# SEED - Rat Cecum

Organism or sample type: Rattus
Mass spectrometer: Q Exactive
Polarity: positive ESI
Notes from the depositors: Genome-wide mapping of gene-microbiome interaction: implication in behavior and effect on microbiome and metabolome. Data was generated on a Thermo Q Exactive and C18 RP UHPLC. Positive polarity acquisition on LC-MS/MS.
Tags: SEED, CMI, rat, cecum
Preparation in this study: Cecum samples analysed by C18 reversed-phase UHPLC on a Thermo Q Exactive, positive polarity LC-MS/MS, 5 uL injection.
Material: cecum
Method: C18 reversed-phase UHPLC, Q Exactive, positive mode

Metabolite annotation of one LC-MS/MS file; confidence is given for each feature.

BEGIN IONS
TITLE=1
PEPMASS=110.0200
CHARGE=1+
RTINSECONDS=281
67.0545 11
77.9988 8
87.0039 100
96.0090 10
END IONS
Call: Unassigned.

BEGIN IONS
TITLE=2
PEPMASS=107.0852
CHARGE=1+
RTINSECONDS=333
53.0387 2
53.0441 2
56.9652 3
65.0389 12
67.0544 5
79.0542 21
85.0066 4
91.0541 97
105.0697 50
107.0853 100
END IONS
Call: Main product ions: 91.0541 C7H7+, 79.0542 C6H7+, 67.0544 C5H7+, 65.0389 C5H5+. The ion is C8H11+.

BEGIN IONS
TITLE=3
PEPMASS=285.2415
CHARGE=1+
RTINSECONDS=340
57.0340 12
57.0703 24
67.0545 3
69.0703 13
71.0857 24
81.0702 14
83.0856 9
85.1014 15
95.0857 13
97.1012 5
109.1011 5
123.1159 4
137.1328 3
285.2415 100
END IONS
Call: Fragments: 71.0857 C5H11+, 57.0703 C4H9+. The ion is C17H33O3+. Likely class: Glycerolipids.

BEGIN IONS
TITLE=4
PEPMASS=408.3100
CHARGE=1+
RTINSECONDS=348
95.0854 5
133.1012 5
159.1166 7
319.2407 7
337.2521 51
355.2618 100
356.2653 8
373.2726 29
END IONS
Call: Main product ions: 373.2726 C24H37O3+, 355.2618 C24H35O2+, 337.2521 C24H33O+, 319.2407 C24H31+, 159.1166 C12H15+, 95.0854 C7H11+. The ion is C24H42NO4+.

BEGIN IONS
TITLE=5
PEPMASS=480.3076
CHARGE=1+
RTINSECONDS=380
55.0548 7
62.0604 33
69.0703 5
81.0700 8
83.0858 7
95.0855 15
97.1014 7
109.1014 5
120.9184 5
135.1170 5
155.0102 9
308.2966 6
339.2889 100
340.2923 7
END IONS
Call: Main product ions: 339.2889 C21H39O3+, 62.0604 C2H8NO+. LPE 18:1, C23H46NO7P, [M+H]+; lysophosphatidylethanolamine by its class-specific fragments.

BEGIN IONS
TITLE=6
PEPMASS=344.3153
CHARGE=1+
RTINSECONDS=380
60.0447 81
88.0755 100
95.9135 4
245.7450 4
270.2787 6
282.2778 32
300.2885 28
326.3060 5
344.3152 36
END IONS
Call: Fragment formulas: 300.2885 C18H38NO2+, 282.2778 C18H36NO+, 88.0755 C4H10NO+, 60.0447 C2H6NO+. The ion is C20H42NO3+.
Structure candidates for C20H41NO3 [M+H]+, most likely first: 4-(hydroxymethyl)-2-methyl-6-tetradecyl-1,3-oxazinan-5-ol, CCCCCCCCCCCCCCC1OC(C)NC(CO)C1O, p=0.39; something else, p=0.61

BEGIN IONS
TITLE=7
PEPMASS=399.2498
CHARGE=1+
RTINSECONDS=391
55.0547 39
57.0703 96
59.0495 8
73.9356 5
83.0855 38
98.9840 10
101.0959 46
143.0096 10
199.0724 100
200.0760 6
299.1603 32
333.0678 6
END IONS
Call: Assigned ions: 199.0724 C6H16O5P+, 101.0959 C6H13O+, 57.0703 C4H9+, 55.0547 C4H7+. The ion is C18H40O7P+. Likely class: Organic phosphoric acids and derivatives.

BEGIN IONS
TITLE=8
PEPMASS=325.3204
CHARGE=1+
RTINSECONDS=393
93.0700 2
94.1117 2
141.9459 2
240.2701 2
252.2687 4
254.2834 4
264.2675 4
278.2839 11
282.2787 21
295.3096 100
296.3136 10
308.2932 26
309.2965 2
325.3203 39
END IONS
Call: Fragment formulas: 308.2932 C20H38NO+, 295.3096 C19H39N2+, 282.2787 C18H36NO+, 278.2839 C19H36N+, 254.2834 C17H36N+, 252.2687 C17H34N+. The ion is C20H41N2O+.

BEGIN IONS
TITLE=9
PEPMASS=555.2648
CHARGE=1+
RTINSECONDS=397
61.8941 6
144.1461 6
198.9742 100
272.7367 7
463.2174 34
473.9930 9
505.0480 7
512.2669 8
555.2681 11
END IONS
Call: No annotation.

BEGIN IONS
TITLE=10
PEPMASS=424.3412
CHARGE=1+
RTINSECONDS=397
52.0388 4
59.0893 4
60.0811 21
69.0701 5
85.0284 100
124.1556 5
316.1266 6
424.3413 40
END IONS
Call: Peaks explained: 85.0284 C4H5O2+, 69.0701 C5H9+, 60.0811 C3H10N+. The ion is C25H46NO4+. Likely class: Fatty Acyls.

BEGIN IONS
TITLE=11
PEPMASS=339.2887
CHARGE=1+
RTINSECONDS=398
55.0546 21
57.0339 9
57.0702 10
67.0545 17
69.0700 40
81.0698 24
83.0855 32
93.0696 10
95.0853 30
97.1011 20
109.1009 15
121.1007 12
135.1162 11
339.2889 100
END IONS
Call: Fragment formulas: 97.1011 C7H13+, 95.0853 C7H11+, 83.0855 C6H11+, 81.0698 C6H9+, 69.0700 C5H9+, 55.0546 C4H7+. The ion is C21H39O3+. Likely class: Glycerolipids.

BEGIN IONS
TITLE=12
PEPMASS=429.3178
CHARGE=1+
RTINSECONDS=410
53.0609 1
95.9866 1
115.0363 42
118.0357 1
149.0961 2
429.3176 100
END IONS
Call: Main product ions: 149.0961 C10H13O+, 115.0363 C3H8NaO3+. The ion is C22H46NaO6+.

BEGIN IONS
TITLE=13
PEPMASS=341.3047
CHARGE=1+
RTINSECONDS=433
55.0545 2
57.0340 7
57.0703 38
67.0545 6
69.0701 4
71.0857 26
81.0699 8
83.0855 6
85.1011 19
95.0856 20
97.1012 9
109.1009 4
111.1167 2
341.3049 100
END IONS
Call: The ion is C21H41O3+. Likely class: Glycerolipids.

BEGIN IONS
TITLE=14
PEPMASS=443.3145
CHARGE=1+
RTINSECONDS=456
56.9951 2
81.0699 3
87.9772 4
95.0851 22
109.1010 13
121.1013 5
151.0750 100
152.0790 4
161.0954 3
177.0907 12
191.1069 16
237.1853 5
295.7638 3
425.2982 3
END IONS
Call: Fragments: 151.0750 C9H11O2+, 95.0851 C7H11+. The ion is C28H43O4+.

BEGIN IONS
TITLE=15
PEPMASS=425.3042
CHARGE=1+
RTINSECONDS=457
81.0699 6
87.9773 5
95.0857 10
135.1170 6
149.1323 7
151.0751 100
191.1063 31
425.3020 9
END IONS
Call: Peaks explained: 191.1063 C12H15O2+, 151.0751 C9H11O2+, 149.1323 C11H17+, 95.0857 C7H11+. The ion is C28H41O3+.

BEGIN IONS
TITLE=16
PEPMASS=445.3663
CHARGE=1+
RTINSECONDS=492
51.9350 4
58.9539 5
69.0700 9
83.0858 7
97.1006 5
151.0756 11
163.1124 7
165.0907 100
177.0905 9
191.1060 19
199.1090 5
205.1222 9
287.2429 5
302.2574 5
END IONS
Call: Fragments: 191.1060 C12H15O2+, 165.0907 C10H13O2+, 151.0756 C9H11O2+. The ion is C29H49O3+. Likely class: Prenol lipids.

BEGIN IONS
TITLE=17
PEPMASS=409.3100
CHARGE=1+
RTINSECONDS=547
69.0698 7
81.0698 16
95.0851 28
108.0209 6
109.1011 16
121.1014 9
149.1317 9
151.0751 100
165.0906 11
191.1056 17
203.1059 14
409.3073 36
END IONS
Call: Fragments: 191.1056 C12H15O2+, 151.0751 C9H11O2+, 109.1011 C8H13+, 95.0851 C7H11+. The ion is C28H41O2+.

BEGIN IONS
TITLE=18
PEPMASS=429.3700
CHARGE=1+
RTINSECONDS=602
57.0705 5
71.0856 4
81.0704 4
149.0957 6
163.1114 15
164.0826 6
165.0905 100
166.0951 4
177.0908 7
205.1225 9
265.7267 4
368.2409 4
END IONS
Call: Main product ions: 205.1225 C13H17O2+, 177.0908 C11H13O2+, 165.0905 C10H13O2+, 163.1114 C11H15O+, 149.0957 C10H13O+, 57.0705 C4H9+. The ion is C29H49O2+. Likely class: Prenol lipids.
Structure candidates for C29H48O2 [M+H]+, most likely first: Cc1c(C)c2c(c(C)c1O)CCC(C)(C=CCC(C)CCCC(C)CCCC(C)C)O2, p=0.26; something else, p=0.74

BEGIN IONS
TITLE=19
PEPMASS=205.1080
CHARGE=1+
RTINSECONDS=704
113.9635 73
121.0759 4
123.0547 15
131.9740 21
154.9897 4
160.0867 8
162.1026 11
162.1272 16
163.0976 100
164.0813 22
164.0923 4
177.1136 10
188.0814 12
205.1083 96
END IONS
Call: The ion is C10H13N4O+. This ion alone may not settle the call.

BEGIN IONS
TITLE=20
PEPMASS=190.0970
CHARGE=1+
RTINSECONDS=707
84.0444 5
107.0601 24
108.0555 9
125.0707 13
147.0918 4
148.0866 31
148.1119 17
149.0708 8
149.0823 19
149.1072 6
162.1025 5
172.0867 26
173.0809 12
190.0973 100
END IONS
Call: Likely formula C10H11N3O ([M+H]+, ion C10H12N3O+).
Structure candidates for C10H11N3O [M+H]+, most likely first: Cc1cc(C)n2c(=O)cc(C)nc2n1 (in silico), p=0.10; something else, p=0.90
